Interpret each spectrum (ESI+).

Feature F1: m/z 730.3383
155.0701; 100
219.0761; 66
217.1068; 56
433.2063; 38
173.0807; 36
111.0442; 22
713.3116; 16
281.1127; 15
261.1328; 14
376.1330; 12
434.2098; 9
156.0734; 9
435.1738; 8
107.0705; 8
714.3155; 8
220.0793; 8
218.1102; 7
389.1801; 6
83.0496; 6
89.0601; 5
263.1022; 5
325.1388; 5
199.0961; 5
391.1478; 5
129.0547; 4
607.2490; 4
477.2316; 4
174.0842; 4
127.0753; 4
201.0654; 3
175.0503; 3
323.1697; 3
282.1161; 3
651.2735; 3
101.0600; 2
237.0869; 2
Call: Ion C38H45FN7O7+; neutral C38H44FN7O7, RDBE 20; structure open. Retention 4.6 min.
Peaks:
m/z 713.3116 C38H42FN6O7+ (loss of NH3)
m/z 389.1801 C14H25N6O7+
m/z 219.0761 C11H11N2O3+
m/z 129.0547 C6H9O3+
m/z 111.0442 C6H7O2+
m/z 107.0705 C4H11O3+
m/z 83.0496 C5H7O+

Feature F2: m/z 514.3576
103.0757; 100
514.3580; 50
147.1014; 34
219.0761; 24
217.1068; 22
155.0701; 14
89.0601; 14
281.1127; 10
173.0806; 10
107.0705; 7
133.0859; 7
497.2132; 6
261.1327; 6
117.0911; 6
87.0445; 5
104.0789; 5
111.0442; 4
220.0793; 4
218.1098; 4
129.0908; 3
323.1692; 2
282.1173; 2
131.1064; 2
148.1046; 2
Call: Composition C24H52NO10+; not identified further. This ion alone may not settle the call. Retention 3.8 min.
Peaks:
m/z 514.3580 precursor
m/z 261.1327 C12H21O6+
m/z 217.1068 C10H17O5+
m/z 147.1014 C7H15O3+
m/z 117.0911 C6H13O2+
m/z 111.0442 C6H7O2+
m/z 107.0705 C4H11O3+
m/z 103.0757 C5H11O2+
m/z 89.0601 C4H9O2+
m/z 87.0445 C4H7O2+

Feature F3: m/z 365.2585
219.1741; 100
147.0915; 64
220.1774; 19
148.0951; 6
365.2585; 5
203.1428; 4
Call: Formula only (level 4): C24H32N2O, [M+H]+. Retention 5.1 min.
Peaks:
m/z 365.2585 precursor
m/z 219.1741 C15H23O+ (loss of C9H10N2)
m/z 203.1428 C14H19O+ (loss of C10H14N2)
m/z 147.0915 C9H11N2+

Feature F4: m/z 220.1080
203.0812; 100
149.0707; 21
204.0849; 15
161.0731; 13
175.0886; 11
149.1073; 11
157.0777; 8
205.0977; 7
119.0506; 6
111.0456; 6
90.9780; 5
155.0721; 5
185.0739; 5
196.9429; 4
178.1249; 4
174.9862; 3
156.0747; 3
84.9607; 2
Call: Composition C11H14N3O2+; not identified further. This ion alone may not settle the call. Retention 1.8 min.
Peaks:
m/z 203.0812 C11H11N2O2+ (loss of NH3)
m/z 149.1073 C9H13N2+ (loss of C2HNO2)
m/z 149.0707 C8H9N2O+ (loss of C3H5NO)

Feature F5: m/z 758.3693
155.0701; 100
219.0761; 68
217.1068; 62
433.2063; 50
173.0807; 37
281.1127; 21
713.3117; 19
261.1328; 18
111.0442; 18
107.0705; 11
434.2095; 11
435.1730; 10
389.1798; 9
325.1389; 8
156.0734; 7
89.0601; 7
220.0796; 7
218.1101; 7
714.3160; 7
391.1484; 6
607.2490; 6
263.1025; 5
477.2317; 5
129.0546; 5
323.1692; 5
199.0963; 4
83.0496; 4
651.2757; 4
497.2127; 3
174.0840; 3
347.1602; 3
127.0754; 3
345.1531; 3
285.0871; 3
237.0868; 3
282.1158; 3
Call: Best formula C40H48FN7O7 as [M+H]+; not identified further. Retention 4.8 min.
Peaks:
m/z 713.3117 C38H42FN6O7+ (loss of C2H7N)
m/z 263.1025 C13H15N2O4+
m/z 219.0761 C11H11N2O3+
m/z 129.0546 C6H9O3+
m/z 111.0442 C6H7O2+
m/z 107.0705 C4H11O3+
m/z 83.0496 C5H7O+

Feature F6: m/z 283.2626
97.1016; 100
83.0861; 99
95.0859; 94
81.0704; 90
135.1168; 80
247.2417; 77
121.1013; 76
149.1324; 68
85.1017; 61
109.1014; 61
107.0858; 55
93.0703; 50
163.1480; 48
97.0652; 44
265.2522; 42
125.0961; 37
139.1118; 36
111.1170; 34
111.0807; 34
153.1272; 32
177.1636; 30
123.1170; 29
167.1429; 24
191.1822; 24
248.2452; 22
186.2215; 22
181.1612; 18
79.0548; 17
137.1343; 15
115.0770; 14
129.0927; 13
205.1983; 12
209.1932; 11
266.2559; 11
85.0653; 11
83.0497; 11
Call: Tentative: FA 18:1 (C18H34O2, [M+H]+). Double-bond position and branching are not determined. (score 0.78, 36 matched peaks). Retention 7.6 min.
Peaks:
m/z 265.2522 C18H33O+ (loss of H2O)
m/z 247.2417 C18H31+ (loss of 2 H2O)
m/z 167.1429 C11H19O+ (loss of C7H16O)
m/z 153.1272 C10H17O+ (loss of C8H18O)
m/z 149.1324 C11H17+ (loss of C7H18O2)
m/z 139.1118 C9H15O+ (loss of C9H20O)
m/z 135.1168 C10H15+ (loss of C8H20O2)
m/z 125.0961 C8H13O+ (loss of C10H22O)
m/z 123.1170 C9H15+ (loss of C9H20O2)
m/z 121.1013 C9H13+ (loss of C9H22O2)
m/z 111.1170 C8H15+ (loss of C10H20O2)
m/z 111.0807 C7H11O+ (loss of C11H24O)
m/z 109.1014 C8H13+ (loss of C10H22O2)
m/z 107.0858 C8H11+ (loss of C10H24O2)
m/z 97.1016 C7H13+ (loss of C11H22O2)
m/z 97.0652 C6H9O+ (loss of C12H26O)
m/z 95.0859 C7H11+ (loss of C11H24O2)

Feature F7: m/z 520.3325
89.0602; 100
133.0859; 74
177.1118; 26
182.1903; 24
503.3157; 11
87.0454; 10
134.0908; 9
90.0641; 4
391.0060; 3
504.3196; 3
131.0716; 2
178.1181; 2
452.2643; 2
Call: Composition C22H50NO12+; not identified further. Class: Organooxygen compounds. Retention 2.5 min.
Peaks:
m/z 182.1903 C12H24N+
m/z 177.1118 C8H17O4+
m/z 89.0602 C4H9O2+

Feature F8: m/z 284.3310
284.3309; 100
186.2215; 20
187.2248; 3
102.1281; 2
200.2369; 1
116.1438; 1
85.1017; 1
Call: Best ion formula, uncertain: C19H42N+. Retention 5.8 min.
Peaks:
m/z 284.3309 precursor
m/z 200.2369 C13H30N+ (loss of C6H12)
m/z 186.2215 C12H28N+ (loss of C7H14)
m/z 102.1281 C6H16N+ (loss of C13H26)

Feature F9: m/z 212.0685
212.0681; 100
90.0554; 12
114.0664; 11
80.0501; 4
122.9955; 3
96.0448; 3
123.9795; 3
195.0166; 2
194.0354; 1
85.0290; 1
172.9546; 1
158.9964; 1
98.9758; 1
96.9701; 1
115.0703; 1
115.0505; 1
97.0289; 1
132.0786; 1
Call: Composition C8H15KNO3+; not identified further. This ion alone may not settle the call. Retention 0.3 min.
Peaks:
m/z 212.0681 precursor
m/z 123.9795 C3H3KNO2+ (loss of C5H12O)
m/z 97.0289 C5H5O2+ (loss of C3H10KNO)
m/z 96.0448 C5H6NO+ (loss of C3H9KO2)
m/z 90.0554 C3H8NO2+ (loss of C5H7KO)
m/z 85.0290 C4H5O2+ (loss of C4H10KNO)
m/z 80.0501 C5H6N+ (loss of C3H9KO3)

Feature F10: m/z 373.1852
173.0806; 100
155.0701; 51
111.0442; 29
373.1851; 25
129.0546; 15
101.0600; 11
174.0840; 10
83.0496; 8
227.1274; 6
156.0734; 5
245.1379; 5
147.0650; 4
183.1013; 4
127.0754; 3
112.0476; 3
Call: Composition C18H29O8+; not identified further. Retention 4.7 min.
Peaks:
m/z 373.1851 precursor
m/z 245.1379 C12H21O5+ (loss of C6H8O3)
m/z 227.1274 C12H19O4+ (loss of C6H10O4)
m/z 147.0650 C6H11O4+
m/z 129.0546 C6H9O3+
m/z 111.0442 C6H7O2+
m/z 101.0600 C5H9O2+
m/z 83.0496 C5H7O+

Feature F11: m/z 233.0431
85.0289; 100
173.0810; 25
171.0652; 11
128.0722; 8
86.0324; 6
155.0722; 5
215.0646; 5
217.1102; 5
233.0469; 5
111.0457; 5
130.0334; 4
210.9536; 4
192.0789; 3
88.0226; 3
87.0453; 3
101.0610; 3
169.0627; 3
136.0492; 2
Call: Composition C8H10KN4O2+; not identified further. This ion alone may not settle the call. Retention 0.7 min.
Peaks:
m/z 85.0289 C4H5O2+ (loss of C4H5KN4)

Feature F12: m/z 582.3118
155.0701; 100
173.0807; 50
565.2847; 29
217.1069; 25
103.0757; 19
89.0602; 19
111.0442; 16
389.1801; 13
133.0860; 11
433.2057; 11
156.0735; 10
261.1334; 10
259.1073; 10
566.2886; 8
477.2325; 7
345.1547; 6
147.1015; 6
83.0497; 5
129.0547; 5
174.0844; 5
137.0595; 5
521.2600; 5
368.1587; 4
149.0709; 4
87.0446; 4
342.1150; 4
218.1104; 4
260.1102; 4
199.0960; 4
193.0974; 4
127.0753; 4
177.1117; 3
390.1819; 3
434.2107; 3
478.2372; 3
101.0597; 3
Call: Best ion formula, uncertain: C26H48NO13+. Retention 4.3 min.
Peaks:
m/z 565.2847 C26H45O13+ (loss of NH3)
m/z 521.2600 C24H41O12+ (loss of C2H7NO)
m/z 477.2325 C22H37O11+ (loss of C4H11NO2)
m/z 433.2057 C20H33O10+ (loss of C6H15NO3)
m/z 389.1801 C18H29O9+ (loss of C8H19NO4)
m/z 345.1547 C16H25O8+
m/z 261.1334 C12H21O6+
m/z 217.1069 C10H17O5+
m/z 147.1015 C7H15O3+
m/z 137.0595 C8H9O2+
m/z 129.0547 C6H9O3+
m/z 111.0442 C6H7O2+
m/z 103.0757 C5H11O2+
m/z 89.0602 C4H9O2+
m/z 87.0446 C4H7O2+
m/z 83.0497 C5H7O+

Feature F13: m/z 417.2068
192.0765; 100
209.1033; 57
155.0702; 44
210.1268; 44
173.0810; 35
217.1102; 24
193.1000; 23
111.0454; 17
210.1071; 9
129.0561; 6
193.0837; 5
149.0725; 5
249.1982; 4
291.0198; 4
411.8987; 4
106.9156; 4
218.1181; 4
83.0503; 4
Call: Unassigned. Retention 0.6 min.

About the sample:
Source: Homo sapiens
Mass spectrometer: Q Exactive
Study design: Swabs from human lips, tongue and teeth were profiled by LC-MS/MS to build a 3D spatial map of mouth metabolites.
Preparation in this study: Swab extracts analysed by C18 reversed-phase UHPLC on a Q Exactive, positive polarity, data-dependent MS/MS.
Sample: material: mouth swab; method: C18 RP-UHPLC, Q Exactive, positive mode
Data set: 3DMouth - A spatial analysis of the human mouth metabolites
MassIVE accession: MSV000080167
